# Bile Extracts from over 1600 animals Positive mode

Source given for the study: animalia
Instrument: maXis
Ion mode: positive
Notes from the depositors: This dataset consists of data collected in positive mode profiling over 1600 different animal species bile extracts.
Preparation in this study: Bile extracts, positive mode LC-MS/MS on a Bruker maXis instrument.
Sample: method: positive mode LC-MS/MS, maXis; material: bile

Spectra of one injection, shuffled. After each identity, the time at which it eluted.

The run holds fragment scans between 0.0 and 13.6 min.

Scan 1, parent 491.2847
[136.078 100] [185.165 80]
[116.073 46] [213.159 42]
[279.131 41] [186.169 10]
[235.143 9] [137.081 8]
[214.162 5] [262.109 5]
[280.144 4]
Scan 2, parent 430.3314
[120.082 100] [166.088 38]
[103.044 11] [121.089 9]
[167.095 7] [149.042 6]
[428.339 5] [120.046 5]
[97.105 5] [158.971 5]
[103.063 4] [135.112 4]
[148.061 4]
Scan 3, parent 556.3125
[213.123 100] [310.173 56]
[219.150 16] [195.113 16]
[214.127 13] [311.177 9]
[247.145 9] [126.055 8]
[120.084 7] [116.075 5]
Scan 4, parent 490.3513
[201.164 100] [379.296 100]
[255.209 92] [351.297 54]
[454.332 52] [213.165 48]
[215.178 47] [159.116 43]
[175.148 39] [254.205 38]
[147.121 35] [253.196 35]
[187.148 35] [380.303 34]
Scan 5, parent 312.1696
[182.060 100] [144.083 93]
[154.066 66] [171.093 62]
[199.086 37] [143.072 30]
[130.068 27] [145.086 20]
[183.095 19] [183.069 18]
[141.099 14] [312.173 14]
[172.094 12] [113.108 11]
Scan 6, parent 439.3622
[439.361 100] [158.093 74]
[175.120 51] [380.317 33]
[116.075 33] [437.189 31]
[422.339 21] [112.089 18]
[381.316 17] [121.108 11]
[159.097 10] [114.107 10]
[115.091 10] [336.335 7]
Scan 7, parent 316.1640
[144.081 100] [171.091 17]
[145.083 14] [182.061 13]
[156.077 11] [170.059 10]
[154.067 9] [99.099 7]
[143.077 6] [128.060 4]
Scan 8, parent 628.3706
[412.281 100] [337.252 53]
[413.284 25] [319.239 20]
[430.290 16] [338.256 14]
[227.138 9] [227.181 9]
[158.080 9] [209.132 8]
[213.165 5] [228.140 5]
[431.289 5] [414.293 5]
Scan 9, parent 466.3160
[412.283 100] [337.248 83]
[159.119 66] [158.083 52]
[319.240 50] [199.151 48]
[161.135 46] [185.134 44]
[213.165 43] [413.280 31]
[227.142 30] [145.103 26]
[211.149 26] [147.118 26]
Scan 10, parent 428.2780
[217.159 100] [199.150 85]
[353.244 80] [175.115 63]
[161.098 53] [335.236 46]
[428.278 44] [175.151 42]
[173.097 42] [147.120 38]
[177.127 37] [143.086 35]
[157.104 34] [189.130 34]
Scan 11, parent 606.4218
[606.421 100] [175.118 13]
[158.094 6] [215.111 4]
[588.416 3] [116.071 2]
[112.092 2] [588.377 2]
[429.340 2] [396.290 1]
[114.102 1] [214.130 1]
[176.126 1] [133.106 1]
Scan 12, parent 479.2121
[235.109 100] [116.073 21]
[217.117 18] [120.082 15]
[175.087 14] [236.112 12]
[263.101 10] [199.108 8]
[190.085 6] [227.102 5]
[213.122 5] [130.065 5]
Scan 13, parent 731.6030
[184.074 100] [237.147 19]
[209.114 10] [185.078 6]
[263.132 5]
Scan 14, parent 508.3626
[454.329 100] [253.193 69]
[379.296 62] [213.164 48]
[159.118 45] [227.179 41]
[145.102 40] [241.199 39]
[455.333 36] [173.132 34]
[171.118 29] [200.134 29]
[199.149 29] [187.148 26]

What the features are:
1 (491.2847): Ion C25H39N4O6+, likely [M+H]+ of C25H38N4O6; structure open. Elutes at 2.94 min.
Ranked candidates for C25H38N4O6 [M+H]+: CC(C)CC(N)C(=O)NC(C(=O)NC(Cc1ccc(O)cc1)C(=O)N1CCCC1C(=O)O)C(C)C (in silico) 0.08; CCC(C)C(N)C(=O)NC(C(=O)NC(Cc1ccc(O)cc1)C(=O)N1CCCC1C(=O)O)C(C)C (in silico) 0.03; other 0.89
Fragment ions: m/z 279.131 C9H19N4O6+; m/z 262.109 C14H16NO4+; m/z 213.159 C11H21N2O2+; m/z 185.165 C10H21N2O+; m/z 136.078 C8H10NO+
2 (430.3314): Ion C27H44NO3+, likely [M+H]+ of C27H43NO3; structure open. Elutes at 7.58 min.
Fragment ions: m/z 166.088 C9H12NO2+; m/z 120.082 C8H10N+; m/z 120.046 C7H6NO+
3 (556.3125): Ion C29H42N5O6+, likely [M+H]+ of C29H41N5O6; structure open. Elutes at 2.88 min.
Ranked candidates for C29H41N5O6 [M+H]+: CC(C)C(NC(=O)C(N)Cc1ccccc1)C(=O)N1CCCC1C(=O)N1CCCC1C(=O)N1CCCC1C(=O)O (in silico) 0.10; CC(C)C(N)C(=O)NC(Cc1ccccc1)C(=O)N1CCCC1C(=O)N1CCCC1C(=O)N1CCCC1C(=O)O (in silico) 0.04; other 0.86
Fragment ions: m/z 310.173 C10H24N5O6+; m/z 247.145 C14H19N2O2+; m/z 219.150 C13H19N2O+; m/z 126.055 C6H8NO2+
4 (490.3513): The ion is C29H48NO5+. This ion alone may not settle the call. Elutes at 5.72 min.
Fragment ions: m/z 454.332 C29H44NO3+ (2 H2O lost); m/z 253.196 C19H25+; m/z 215.178 C16H23+; m/z 213.165 C16H21+; m/z 201.164 C15H21+; m/z 187.148 C14H19+; m/z 175.148 C13H19+; m/z 159.116 C12H15+
5 (312.1696): The ion is C18H22N3O2+. Elutes at 4.42 min.
Fragment ions: m/z 312.173 precursor; m/z 182.060 C12H8NO+; m/z 171.093 C11H11N2+; m/z 154.066 C11H8N+; m/z 144.083 C10H10N+; m/z 113.108 C6H13N2+
6 (439.3622): C24H46N4O3, [M+H]+: FA 18:1 amide of arginine or an isomer (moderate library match). Elutes at 5.68 min.
Fragment ions: m/z 422.339 C24H44N3O3+ (NH3 lost); m/z 381.316 C22H41N2O3+ (C2H6N2 lost); m/z 380.317 C23H42NO3+ (CH5N3 lost); m/z 175.120 C6H15N4O2+; m/z 158.093 C6H12N3O2+
7 (316.1640): Ion C17H22N3O3+, likely [M+H]+ of C17H21N3O3; structure open. Class: Carboxylic acids and derivatives. Elutes at 2.89 min.
Ranked candidates for C17H21N3O3 [M+H]+: CC(C)C(NC(=O)C1Cc2c([nH]c3ccccc23)CN1)C(=O)O (in silico) 0.20; CC(C)C(NC(=O)N1CCc2c([nH]c3ccccc23)C1)C(=O)O 0.04; other 0.76
Fragment ions: m/z 182.061 C12H8NO+; m/z 171.091 C11H11N2+; m/z 156.077 C6H10N3O2+; m/z 154.067 C11H8N+; m/z 144.081 C10H10N+
8 (628.3706): Ion C32H54NO11+, likely [M+H]+ of C32H53NO11; structure open. Elutes at 4.26 min.
Ranked candidates for C32H53NO11 [M+H]+: CC(CCC(=O)NCC(=O)O)C1CCC2C3C(O)CC4CC(OC5OC(CO)C(O)C(O)C5O)CCC4(C)C3CC(O)C12C (in silico) 0.18; other 0.82
Fragment ions: m/z 337.252 C24H33O+; m/z 228.140 C15H18NO+; m/z 227.181 C17H23+; m/z 213.165 C16H21+; m/z 209.132 C16H17+
9 (466.3160): The ion is C26H44NO6+. Class: Steroids and steroid derivatives. Elutes at 4.03 min.
Fragment ions: m/z 213.165 C16H21+; m/z 211.149 C16H19+; m/z 199.151 C15H19+; m/z 185.134 C14H17+; m/z 161.135 C12H17+; m/z 159.119 C12H15+; m/z 158.083 C7H12NO3+; m/z 147.118 C11H15+; m/z 145.103 C11H13+
10 (428.2780): The ion is C26H38NO4+. Class: Steroids and steroid derivatives. Elutes at 5.36 min.
Ranked candidates: CC(CCC(=O)NCC(=O)O)C1CCC2C3C=CC4=CC(=O)CCC4(C)C3CCC12C as [M+H]+ (in silico) 0.09; CC(CCC(=O)NCC(=O)O)C1CCC2C3C(O)C(O)C4CC(=O)CCC4(C)C3CCC12C as [M+H-2H2O]+ (in silico) 0.03; other 0.88
Fragment ions: m/z 428.278 precursor; m/z 335.236 C24H31O+ (C2H7NO3 lost); m/z 217.159 C15H21O+; m/z 199.150 C15H19+; m/z 189.130 C13H17O+; m/z 177.127 C12H17O+; m/z 175.151 C13H19+; m/z 173.097 C12H13O+; m/z 161.098 C11H13O+; m/z 157.104 C12H13+; m/z 143.086 C11H11+
11 (606.4218): Ion C32H56N5O6+, likely [M+H]+ of C32H55N5O6; structure open. Class: Steroids and steroid derivatives. Elutes at 4.38 min.
Ranked candidates for C32H55N5O6 [M+H]+: CC(CCC(=O)NCC(=O)NC(CCCNC(=N)N)C(=O)O)C1CCC2C3CCC4CC(O)CCC4(C)C3CC(O)C12C (in silico) 0.19; other 0.81
Fragment ions: m/z 606.421 precursor; m/z 588.416 C32H54N5O5+ (H2O lost); m/z 429.340 C28H45O3+; m/z 214.130 C8H16N5O2+; m/z 175.118 C6H15N4O2+; m/z 158.094 C6H12N3O2+; m/z 116.071 C5H10NO2+; m/z 114.102 C5H12N3+
12 (479.2121): Ion C22H31N4O8+, likely [M+H]+ of C22H30N4O8; structure open. Elutes at 2.69 min.
Ranked candidates for C22H30N4O8 [M+H]+: CC(O)C(NC(=O)C(Cc1ccccc1)NC(=O)C(N)CC(=O)O)C(=O)N1CCCC1C(=O)O (in silico) 0.21; other 0.79
Fragment ions: m/z 263.101 C8H15N4O6+; m/z 235.109 C12H15N2O3+; m/z 227.102 C10H15N2O4+; m/z 213.122 C5H17N4O5+; m/z 199.108 C9H15N2O3+; m/z 175.087 C10H11N2O+; m/z 130.065 C9H8N+; m/z 120.082 C8H10N+
13 (731.6030): [M+H]+ of SM 36:1;O2, C41H83N2O6P (rule-based lipid annotation). Elutes at 8.35 min.
Fragment ions: m/z 184.074 C5H15NO4P+
14 (508.3626): Ion C29H50NO6+, likely [M+H]+ of C29H49NO6; structure open. Elutes at 5.30 min.
Ranked candidates for C29H49NO6 [M+H]+: CC(CCCC(C)C1CCC2C3C(O)CC4CC(O)CCC4(C)C3CC(O)C12C)C(=O)NCC(=O)O (in silico) 0.16; other 0.84
Fragment ions: m/z 241.199 C18H25+; m/z 227.179 C17H23+; m/z 213.164 C16H21+; m/z 199.149 C15H19+; m/z 187.148 C14H19+; m/z 173.132 C13H17+; m/z 171.118 C13H15+; m/z 159.118 C12H15+; m/z 145.102 C11H13+
